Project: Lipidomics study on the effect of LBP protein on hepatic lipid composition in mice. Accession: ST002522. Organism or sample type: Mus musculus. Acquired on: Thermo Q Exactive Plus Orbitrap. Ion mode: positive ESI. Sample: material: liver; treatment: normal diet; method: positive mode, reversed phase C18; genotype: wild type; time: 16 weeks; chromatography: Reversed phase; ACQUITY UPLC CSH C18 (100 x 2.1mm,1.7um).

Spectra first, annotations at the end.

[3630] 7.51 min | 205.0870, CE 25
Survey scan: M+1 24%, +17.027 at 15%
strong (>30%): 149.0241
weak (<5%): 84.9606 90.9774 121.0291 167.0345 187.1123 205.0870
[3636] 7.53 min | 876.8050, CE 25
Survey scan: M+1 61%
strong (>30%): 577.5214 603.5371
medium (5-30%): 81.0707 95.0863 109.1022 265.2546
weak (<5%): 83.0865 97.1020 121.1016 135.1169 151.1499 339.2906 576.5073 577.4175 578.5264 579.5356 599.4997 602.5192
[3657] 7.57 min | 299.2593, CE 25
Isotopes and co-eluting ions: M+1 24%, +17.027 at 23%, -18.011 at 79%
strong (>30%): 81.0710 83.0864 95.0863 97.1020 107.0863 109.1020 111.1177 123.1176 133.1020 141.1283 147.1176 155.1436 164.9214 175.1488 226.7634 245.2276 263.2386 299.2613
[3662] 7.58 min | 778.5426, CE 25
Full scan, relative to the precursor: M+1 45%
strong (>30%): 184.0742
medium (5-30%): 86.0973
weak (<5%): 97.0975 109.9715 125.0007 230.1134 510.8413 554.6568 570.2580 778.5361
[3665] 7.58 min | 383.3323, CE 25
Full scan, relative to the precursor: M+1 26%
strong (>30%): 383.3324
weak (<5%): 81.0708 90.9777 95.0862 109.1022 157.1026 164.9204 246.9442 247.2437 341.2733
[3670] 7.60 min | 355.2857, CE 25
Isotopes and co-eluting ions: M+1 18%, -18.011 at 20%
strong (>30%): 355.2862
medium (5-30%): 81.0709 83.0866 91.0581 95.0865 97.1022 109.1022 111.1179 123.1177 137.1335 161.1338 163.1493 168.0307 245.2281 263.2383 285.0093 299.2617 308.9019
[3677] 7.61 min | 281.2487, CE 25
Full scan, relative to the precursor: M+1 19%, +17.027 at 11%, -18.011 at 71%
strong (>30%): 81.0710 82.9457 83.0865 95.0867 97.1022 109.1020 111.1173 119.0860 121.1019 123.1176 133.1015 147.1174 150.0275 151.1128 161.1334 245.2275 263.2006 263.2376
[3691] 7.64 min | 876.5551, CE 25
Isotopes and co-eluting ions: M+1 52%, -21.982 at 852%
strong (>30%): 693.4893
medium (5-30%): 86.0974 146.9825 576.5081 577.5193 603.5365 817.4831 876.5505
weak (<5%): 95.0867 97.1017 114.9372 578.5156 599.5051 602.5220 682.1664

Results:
3630 (205.0870): The ion is C12H13O3+. (p = 1.00).
Possible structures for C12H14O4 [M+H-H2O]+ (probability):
30% Diethyl phthalate, CCOC(=O)c1ccccc1C(=O)OCC
4% Monobutyl phthalate, CCCCOC(=O)c1ccccc1C(=O)O
66% something else
Peak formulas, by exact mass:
205.0870: precursor
149.0241: C8H5O3+
3636 (876.8050): Lipid: TG 52:2 (C55H102O6, [M+NH4]+). Sum composition; the individual chains are not resolved.
Peak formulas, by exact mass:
265.2546: C18H33O+
109.1022: C8H13+
97.1020: C7H13+
95.0863: C7H11+
81.0707: C6H9+
3657 (299.2593): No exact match. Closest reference: FA 18:2 ([M+H]+ 281.2475), shifted by +18.0106 (+H2O). Ion formula C18H35O3+. The formula is firmer than the structure.
Peak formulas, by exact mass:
299.2613: precursor
263.2386: C18H31O+
245.2276: C18H29+
155.1436: C10H19O+
147.1176: C11H15+
141.1283: C9H17O+
133.1020: C10H13+
123.1176: C9H15+
111.1177: C8H15+
109.1020: C8H13+
107.0863: C8H11+
97.1020: C7H13+
95.0863: C7H11+
83.0864: C6H11+
81.0710: C6H9+
3662 (778.5426): PC 36:6, C44H76NO8P, [M+H]+; phosphatidylcholine by its class-specific fragments. Only the total of carbons and double bonds is known.
Peak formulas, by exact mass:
778.5361: precursor
184.0742: C5H15NO4P+
86.0973: C5H12N+
3665 (383.3323): The ion is C27H43O+. (p = 0.99).
Possible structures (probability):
21% 3,5-cholestadien-7-one, CC(C)CCCC(C)C1CCC2C3C(=O)C=C4C=CCCC4(C)C3CCC12C as [M+H]+
12% CC(C)CCCC(C)C1CCC2C3=CC=C4CC(=O)CCC4(C)C3CCC21C as [M+H]+
6% 7-Oxocholesterol, CC(C)CCCC(C)C1CCC2C3C(=O)C=C4CC(O)CCC4(C)C3CCC12C as [M+H-H2O]+
5% CC(C)CCCC(C)C1CCC2C3C(C=O)=C4C=CCCC4(C)C3CCC12C as [M+H]+
3% CC(C)CCCC(C)C1CCC2C3CC(=O)C4=CC=CCC4(C)C3CCC12C as [M+H]+
53% something else
Peak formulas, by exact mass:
383.3324: precursor
247.2437: C18H31+
157.1026: C12H13+
109.1022: C8H13+
95.0862: C7H11+
81.0708: C6H9+
3670 (355.2857): The ion is C21H39O4+. (p = 0.99).
Peak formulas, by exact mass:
355.2862: precursor
299.2617: C18H35O3+
263.2383: C18H31O+
245.2281: C18H29+
163.1493: C12H19+
161.1338: C12H17+
137.1335: C10H17+
123.1177: C9H15+
111.1179: C8H15+
109.1022: C8H13+
97.1022: C7H13+
95.0865: C7H11+
83.0866: C6H11+
81.0709: C6H9+
3677 (281.2487): The ion is C18H33O2+.
Peak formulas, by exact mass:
245.2275: C18H29+
151.1128: C10H15O+
147.1174: C11H15+
133.1015: C10H13+
123.1176: C9H15+
121.1019: C9H13+
119.0860: C9H11+
111.1173: C8H15+
109.1020: C8H13+
97.1022: C7H13+
95.0867: C7H11+
83.0865: C6H11+
81.0710: C6H9+
3691 (876.5551): Lipid PC 42:10 (C50H80NO8P, [M+Na]+); chains and positions are not fixed. (p = 0.92).
Peak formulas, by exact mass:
876.5505: precursor
817.4831: C47H71NaO8P+
603.5365: C37H72NaO4+
599.5051: C37H68NaO4+
578.5156: C34H69NNaO4+
577.5193: C35H70NaO4+
146.9825: C2H5NaO4P+
86.0974: C5H12N+
